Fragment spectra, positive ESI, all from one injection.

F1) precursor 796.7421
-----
67.0559/7
83.0857/3
109.1013/8 = C8H13+
175.1106/10 = C12H15O+
308.2431/14 = C15H34NO5+
523.4741/100 = C33H63O4+
524.4783/20
537.4890/6 = C34H65O4+
551.5051/49 = C35H67O4+
552.9183/3
580.5306/4 = C36H70NO4+
655.5569/4
779.5880/2
796.7337/5 = C49H98NO6+ (precursor)
-----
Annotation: [M+NH4]+ of TG 46:0, C49H94O6 (rule-based lipid annotation). Retention 9.5 min.

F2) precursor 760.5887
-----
86.0967/4 = C5H12N+
184.0731/31 = C5H15NO4P+
185.0747/9
251.1665/11 = C18H21N+•
760.5877/100 = C42H83NO8P+ (precursor)
-----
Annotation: Composition C42H83NO8P+; not identified further. Class: Glycerophospholipids. Retention 8.1 min.

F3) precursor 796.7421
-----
69.0686/1
71.0870/1
81.0702/4
95.0836/2
97.1003/2
109.0987/2
201.1121/1
495.4412/2
522.4533/2
523.4714/100 = C33H63O4+
524.4730/13
525.1003/2
551.5026/41 = C35H67O4+
552.5052/1
-----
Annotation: triacylglycerol; TG 46:0; C49H94O6; [M+NH4]+. Retention 8.5 min.

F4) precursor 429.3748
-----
69.0692/15 = C5H9+
71.0855/13 = C5H11+
81.0701/12 = C6H9+
149.0965/17 = C10H13O+
163.1130/8
165.0904/100 = C10H13O2+
166.0928/8
177.0865/10
191.1074/15 = C12H15O2+
222.1220/8
303.2306/15 = C20H31O2+
401.3398/18 = C27H45O2+ (C2H4 lost)
411.3548/11
429.3724/21 = C29H49O2+ (precursor)
-----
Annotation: Composition C29H49O2+; not identified further. Retention 8.2 min.

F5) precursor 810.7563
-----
85.1012/31 = C6H13+
95.0877/6
305.1675/13
345.1324/4
537.4852/100 = C34H65O4+
538.1987/6
538.5138/9
539.5303/5
551.5057/8 = C35H67O4+
557.5777/12
564.4981/4
-----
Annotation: [M+NH4]+ of TG 47:0, C50H96O6 (rule-based lipid annotation). Retention 9.4 min.

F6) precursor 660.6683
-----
69.0721/5
85.1032/6
87.0451/8
123.1162/5 = C9H15+
133.0841/4
252.2699/5 = C17H34N+
264.2682/31 = C18H34N+
265.2691/3
278.2850/3 = C19H36N+
341.3081/9
630.6571/4 = C43H84NO+ (CH2O lost)
631.6503/4
642.6573/13 = C44H84NO+ (H2O lost)
660.6660/100 = C44H86NO2+ (precursor)
-----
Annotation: Ion formula probably C44H86NO2+. Retention 7.5 min.

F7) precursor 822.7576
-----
95.0835/23
111.1122/12
549.4852/100 = C35H65O4+
551.4917/26
552.5108/17
552.7736/19
565.3223/23
576.8978/16
577.5167/19 = C37H69O4+
671.4034/15
822.7519/54 = C51H100NO6+ (precursor)
-----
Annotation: Likely formula C51H96O6 ([M+NH4]+, ion C51H100NO6+). Class: Glycerolipids. Retention 9.8 min.

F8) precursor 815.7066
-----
100.1115/20 = C6H14N+
150.1282/5 = C10H16N+
184.0739/100 = C5H15NO4P+
463.2233/9
485.3092/9
490.2705/8
673.5754/6
815.6973/19 = C47H96N2O6P+ (precursor)
-----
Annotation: Lipid: SM 42:1;O2 (C47H95N2O6P, [M+H]+). Retention 8.8 min.

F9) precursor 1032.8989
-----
65.0365/16
83.0856/35 = C6H11+
121.0478/15
131.0866/15
201.1248/12
293.2283/15
311.2373/43 = C22H31O+
677.5502/19 = C45H73O4+
687.6300/100 = C45H83O4+
688.6377/25 = C48H82NO+
705.5941/16 = C43H79NO6+•
714.6457/24
733.6049/23
1032.8945/47 = C67H118NO6+ (precursor)
-----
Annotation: Composition C67H118NO6+; not identified further. Class: Glycerolipids. Retention 8.1 min.

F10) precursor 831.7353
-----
60.0440/41 = C2H6NO+
84.0893/79
127.0392/100 = C6H7O3+
165.0899/30 = C10H13O2+
184.0738/88 = C5H15NO4P+
269.2063/37
524.4706/31
535.4604/66 = C29H64N2O4P+
555.5048/96
555.5695/24 = C36H75O3+
557.5155/67
572.5568/56
581.4261/27
831.7333/50 = C48H100N2O6P+ (precursor)
-----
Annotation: sphingomyelin; SM 43:0;O2; C48H99N2O6P; [M+H]+. Retention 9.2 min.

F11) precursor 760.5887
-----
184.0724/100 = C5H15NO4P+
203.0903/10 = C9H15O5+
322.1329/11
520.3547/3
760.5930/12 = C42H83NO8P+ (precursor)
-----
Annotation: Likely formula C42H82NO8P ([M+H]+, ion C42H83NO8P+). Class: Glycerophospholipids. Retention 9.1 min.

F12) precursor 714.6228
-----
67.0536/17 = C5H7+
93.0692/14 = C7H9+
95.0864/3
97.1012/7 = C7H13+
111.1166/17 = C8H15+
135.1161/4 = C10H15+
161.1326/4 = C12H17+
233.2251/3
235.2433/11 = C17H31+
243.2154/6
369.3541/100
370.3557/18
-----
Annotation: [M+NH4]+ of CE 22:6, C49H76O2 (rule-based lipid annotation). Retention 7.9 min.

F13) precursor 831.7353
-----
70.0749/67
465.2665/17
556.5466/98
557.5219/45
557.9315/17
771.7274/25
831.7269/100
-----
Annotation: Not annotated. Retention 9.2 min.

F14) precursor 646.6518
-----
60.0434/8 = C2H6NO+
90.0642/4
238.2527/5 = C16H32N+
264.2700/57 = C18H34N+
265.2686/3
278.2854/100 = C19H36N+
279.2898/10
282.2791/15 = C18H36NO+
296.2893/8
368.3905/7 = C24H50NO+
461.9753/3
616.6313/7
628.6426/14 = C43H82NO+ (H2O lost)
646.6481/16 = C43H84NO2+ (precursor)
-----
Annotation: Fragments are those of a ceramide. Mass fits Cer 43:1;O2, C43H85NO3, as [M+H-H2O]+. Retention 7.4 min.

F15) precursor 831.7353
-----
184.0727/98 = C5H15NO4P+
213.1118/11
371.1646/33
553.5098/17
556.5150/100
557.5233/29
603.3873/21
-----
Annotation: Fragments are those of a sphingomyelin. Mass fits SM 43:0;O2, C48H99N2O6P, as [M+H]+. Retention 10.8 min.

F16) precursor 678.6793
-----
67.0538/4
71.0848/3
121.1010/5 = C9H13+
236.2341/3
252.2681/3
264.2684/100 = C18H34N+
265.2682/6
278.2824/3
282.2797/15 = C18H36NO+
630.6619/2
642.6562/7 = C44H84NO+ (2 H2O lost)
660.6675/27 = C44H86NO2+ (H2O lost)
661.6668/5
662.3683/2
-----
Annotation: [M+H]+ of Cer 18:1;O2/26:0, C44H87NO3 (rule-based lipid annotation). Retention 7.6 min.

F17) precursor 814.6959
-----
201.1637/5 = C15H21+
231.1746/5 = C16H23O+
495.4413/11 = C31H59O4+
515.4108/6 = C33H55O4+
517.4285/9
541.4171/5
543.4392/10 = C35H59O4+
545.4556/4 = C35H61O4+
547.4766/6
549.4869/22 = C35H65O4+
550.4904/5
569.4568/9 = C37H61O4+
797.6652/15 = C51H89O6+ (NH3 lost)
814.6920/100 = C51H92NO6+ (precursor)
-----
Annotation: Composition C51H92NO6+; not identified further. Class: Glycerolipids. Retention 7.5 min.

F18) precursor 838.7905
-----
90.0632/15
267.2692/7 = C18H35O+
537.4874/25 = C34H65O4+
551.5009/83 = C35H67O4+
565.5193/100 = C36H69O4+
566.3193/13
566.5179/11
838.7815/9 = C52H104NO6+ (precursor)
-----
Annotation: [M+NH4]+ of TG 49:0, C52H100O6 (rule-based lipid annotation). Retention 10.6 min.

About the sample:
Instrument: 6560 Q-TOF LC/MS
Study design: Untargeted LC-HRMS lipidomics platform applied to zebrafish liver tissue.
Run details: run type: pooled QC
Data set: Lipidomics of zebrafish liver tissues
